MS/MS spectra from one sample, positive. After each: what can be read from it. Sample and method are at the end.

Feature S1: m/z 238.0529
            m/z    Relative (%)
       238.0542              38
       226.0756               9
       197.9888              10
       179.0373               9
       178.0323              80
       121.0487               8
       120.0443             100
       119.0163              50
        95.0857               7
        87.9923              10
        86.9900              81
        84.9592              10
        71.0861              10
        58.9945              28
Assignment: Likely formula C11H11NO3S ([M+H]+, ion C11H12NO3S+). Likely class: Carboxylic acids and derivatives. RT 19.7 min.
Peak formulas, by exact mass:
- 238.0542 precursor
- 178.0323 C9H8NOS+ (loss of C2H4O2)
- 120.0443 C7H6NO+ (loss of C4H6O2S)
- 119.0163 C4H7O2S+ (loss of C7H5NO)
- 86.9900 C3H3OS+ (loss of C8H9NO2)
- 58.9945 C2H3S+ (loss of C9H9NO3)
Ranked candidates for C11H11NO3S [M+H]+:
- COC(=O)C1CSC(c2ccccc2O)=N1: 0.46
- other: 0.54

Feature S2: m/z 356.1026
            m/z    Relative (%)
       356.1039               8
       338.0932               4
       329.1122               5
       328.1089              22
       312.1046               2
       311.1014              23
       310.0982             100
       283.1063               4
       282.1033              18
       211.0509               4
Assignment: Likely formula C21H13N3O3 ([M+H]+, ion C21H14N3O3+). RT 20.4 min.
Peak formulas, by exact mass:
- 356.1039 precursor
- 328.1089 C20H14N3O2+ (loss of CO)
- 310.0982 C20H12N3O+ (loss of CH2O2)
- 282.1033 C19H12N3+ (loss of C2H2O3)
Ranked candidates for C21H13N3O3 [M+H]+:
- Pityriacitrin B, O=C(O)c1cc2c([nH]c3ccccc32)c(C(=O)c2c[nH]c3ccccc23)n1: 0.43
- O=C(O)c1cc2c([nH]c3ccccc32)c(=O)c(-c2c[nH]c3ccccc23)n1: 0.10
- other: 0.47

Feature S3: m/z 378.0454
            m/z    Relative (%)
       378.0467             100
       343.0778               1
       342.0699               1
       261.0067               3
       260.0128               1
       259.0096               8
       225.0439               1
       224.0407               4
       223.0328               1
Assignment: Likely formula C20H12ClN3OS ([M+H]+, ion C20H13ClN3OS+). RT 20.7 min.
Peak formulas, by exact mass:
- 378.0467 precursor
- 343.0778 C20H13N3OS+•
- 342.0699 C20H12N3OS+ (loss of HCl)
- 259.0096 C13H8ClN2S+ (loss of C7H5NO)
- 224.0407 C13H8N2S+•
- 223.0328 C13H7N2S+ (loss of C7H6ClNO)
Ranked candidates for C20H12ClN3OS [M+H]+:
- Pyonitrin B, Oc1ccccc1-c1nc(-c2nc3ccccc3c3c(Cl)c[nH]c23)cs1: 0.46
- Pyonitrin A, Oc1ccccc1-c1nc(-c2nc3c(Cl)cccc3c3cc[nH]c23)cs1: 0.27
- other: 0.27

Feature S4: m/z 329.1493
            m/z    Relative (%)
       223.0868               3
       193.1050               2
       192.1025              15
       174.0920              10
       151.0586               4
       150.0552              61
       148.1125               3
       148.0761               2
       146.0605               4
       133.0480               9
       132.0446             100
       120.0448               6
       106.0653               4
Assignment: Likely formula C18H20N2O4 ([M+H]+, ion C18H21N2O4+). Likely class: Benzene and substituted derivatives. RT 19.4 min.
Peak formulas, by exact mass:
- 192.1025 C11H14NO2+ (loss of C7H7NO2)
- 174.0920 C11H12NO+ (loss of C7H9NO3)
- 150.0552 C8H8NO2+ (loss of C10H13NO2)
- 132.0446 C8H6NO+ (loss of C10H15NO3)
- 120.0448 C7H6NO+
- 106.0653 C7H8N+
Ranked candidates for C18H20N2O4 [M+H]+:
- CC(CCNc1ccccc1C(=O)O)Nc1ccccc1C(=O)O (in silico): 0.11
- other: 0.89

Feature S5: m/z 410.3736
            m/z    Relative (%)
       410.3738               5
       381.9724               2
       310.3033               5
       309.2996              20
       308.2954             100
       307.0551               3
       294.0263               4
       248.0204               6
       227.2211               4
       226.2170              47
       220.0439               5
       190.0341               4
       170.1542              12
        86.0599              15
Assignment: Likely formula C24H47N3O2 ([M+H]+, ion C24H48N3O2+). RT 20.1 min.
Peak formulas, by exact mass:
- 410.3738 precursor
- 308.2954 C20H38NO+ (loss of C4H10N2O)
- 226.2170 C14H28NO+ (loss of C10H20N2O)
- 170.1542 C10H20NO+
- 86.0599 C4H8NO+

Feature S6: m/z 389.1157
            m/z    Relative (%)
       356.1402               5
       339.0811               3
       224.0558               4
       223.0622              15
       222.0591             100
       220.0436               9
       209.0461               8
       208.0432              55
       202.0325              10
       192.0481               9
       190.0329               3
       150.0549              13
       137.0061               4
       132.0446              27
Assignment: Likely formula C19H20N2O5S ([M+H]+, ion C19H21N2O5S+). Likely class: Benzene and substituted derivatives. RT 19.5 min.
Peak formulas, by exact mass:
- 224.0558 C10H10NO5+ (loss of C9H11NS)
- 222.0591 C11H12NO2S+ (loss of C8H9NO3)
- 220.0436 C11H10NO2S+ (loss of C8H11NO3)
- 208.0432 C10H10NO2S+ (loss of C9H11NO3)
- 202.0325 C11H8NOS+ (loss of C8H13NO4)
- 192.0481 C10H10NOS+ (loss of C9H11NO4)
- 150.0549 C8H8NO2+
- 132.0446 C8H6NO+

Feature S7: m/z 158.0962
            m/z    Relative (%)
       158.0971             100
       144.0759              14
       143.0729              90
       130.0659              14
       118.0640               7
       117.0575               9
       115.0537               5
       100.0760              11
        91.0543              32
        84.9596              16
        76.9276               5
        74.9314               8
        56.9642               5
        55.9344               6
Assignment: The ion is C11H12N+. Another ion of the same compound would help confirm this. RT 19.9 min.
Peak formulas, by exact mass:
- 158.0971 precursor
- 143.0729 C10H9N+•
- 130.0659 C9H8N+ (loss of C2H4)
- 115.0537 C9H7+ (loss of C2H5N)
- 91.0543 C7H7+ (loss of C4H5N)

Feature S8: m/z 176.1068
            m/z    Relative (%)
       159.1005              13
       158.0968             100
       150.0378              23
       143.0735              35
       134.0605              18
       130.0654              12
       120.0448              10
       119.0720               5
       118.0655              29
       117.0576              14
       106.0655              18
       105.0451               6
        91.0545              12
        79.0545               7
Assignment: The ion is C11H14NO+. RT 19.9 min.
Peak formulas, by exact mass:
- 158.0968 C11H12N+ (loss of H2O)
- 143.0735 C10H9N+•
- 134.0605 C8H8NO+ (loss of C3H6)
- 130.0654 C9H8N+ (loss of C2H6O)
- 120.0448 C7H6NO+ (loss of C4H8)
- 118.0655 C8H8N+ (loss of C3H6O)
- 117.0576 C8H7N+•
- 106.0655 C7H8N+ (loss of C4H6O)
- 91.0545 C7H7+ (loss of C4H7NO)
- 79.0545 C6H7+ (loss of C5H7NO)

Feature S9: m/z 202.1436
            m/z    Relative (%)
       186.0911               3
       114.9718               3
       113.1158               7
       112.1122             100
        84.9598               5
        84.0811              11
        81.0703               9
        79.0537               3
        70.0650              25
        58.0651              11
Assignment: Likely formula C10H19NO3 ([M+H]+, ion C10H20NO3+). Likely class: Piperidines. RT 19.2 min.
Peak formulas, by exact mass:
- 112.1122 C7H14N+ (loss of C3H6O3)
- 84.0811 C5H10N+ (loss of C5H10O3)
- 81.0703 C6H9+ (loss of C4H11NO3)
- 70.0650 C4H8N+ (loss of C6H12O3)
- 58.0651 C3H8N+ (loss of C7H12O3)

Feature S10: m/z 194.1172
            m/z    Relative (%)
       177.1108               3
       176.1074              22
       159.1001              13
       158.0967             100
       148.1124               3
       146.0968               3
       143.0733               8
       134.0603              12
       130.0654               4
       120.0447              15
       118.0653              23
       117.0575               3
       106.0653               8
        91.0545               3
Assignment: Likely formula C11H15NO2 ([M+H]+, ion C11H16NO2+). Likely class: Benzene and substituted derivatives. RT 19.9 min.
Peak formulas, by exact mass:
- 176.1074 C11H14NO+ (loss of H2O)
- 158.0967 C11H12N+ (loss of 2 H2O)
- 134.0603 C8H8NO+ (loss of C3H8O)
- 120.0447 C7H6NO+ (loss of C4H10O)
- 118.0653 C8H8N+ (loss of C3H8O2)
- 106.0653 C7H8N+ (loss of C4H8O2)
Ranked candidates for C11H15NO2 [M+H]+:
- 2-(butylamino)benzoic acid, CCCCNc1ccccc1C(=O)O: 0.41
- other: 0.59

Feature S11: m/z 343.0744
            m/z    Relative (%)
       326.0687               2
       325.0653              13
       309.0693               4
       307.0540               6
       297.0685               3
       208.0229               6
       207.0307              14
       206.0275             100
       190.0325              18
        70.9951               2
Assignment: Likely formula C17H14N2O4S ([M+H]+, ion C17H15N2O4S+). Likely class: Benzene and substituted derivatives. RT 19.2 min.
Peak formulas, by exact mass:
- 325.0653 C17H13N2O3S+ (loss of H2O)
- 307.0540 C17H11N2O2S+ (loss of 2 H2O)
- 206.0275 C10H8NO2S+ (loss of C7H7NO2)
- 190.0325 C10H8NOS+ (loss of C7H7NO3)

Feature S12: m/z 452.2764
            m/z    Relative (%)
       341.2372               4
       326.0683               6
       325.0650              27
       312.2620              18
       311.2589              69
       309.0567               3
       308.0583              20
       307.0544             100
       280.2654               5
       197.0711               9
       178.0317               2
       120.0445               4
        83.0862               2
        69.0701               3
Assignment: LPE 16:1, C21H42NO7P, [M+H]+; lysophosphatidylethanolamine by its class-specific fragments. RT 19.5 min.
Peak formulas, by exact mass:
- 311.2589 C19H35O3+ (loss of C2H8NO4P)
- 120.0445 C7H6NO+

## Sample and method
Sample origin: Pseudomonas protegens
MS platform: maXis
Study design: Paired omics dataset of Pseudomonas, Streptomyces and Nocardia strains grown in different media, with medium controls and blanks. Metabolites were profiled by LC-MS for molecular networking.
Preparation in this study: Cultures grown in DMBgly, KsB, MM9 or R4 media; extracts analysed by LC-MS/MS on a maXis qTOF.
Strain: Pf5
Medium: DMBgly
Study: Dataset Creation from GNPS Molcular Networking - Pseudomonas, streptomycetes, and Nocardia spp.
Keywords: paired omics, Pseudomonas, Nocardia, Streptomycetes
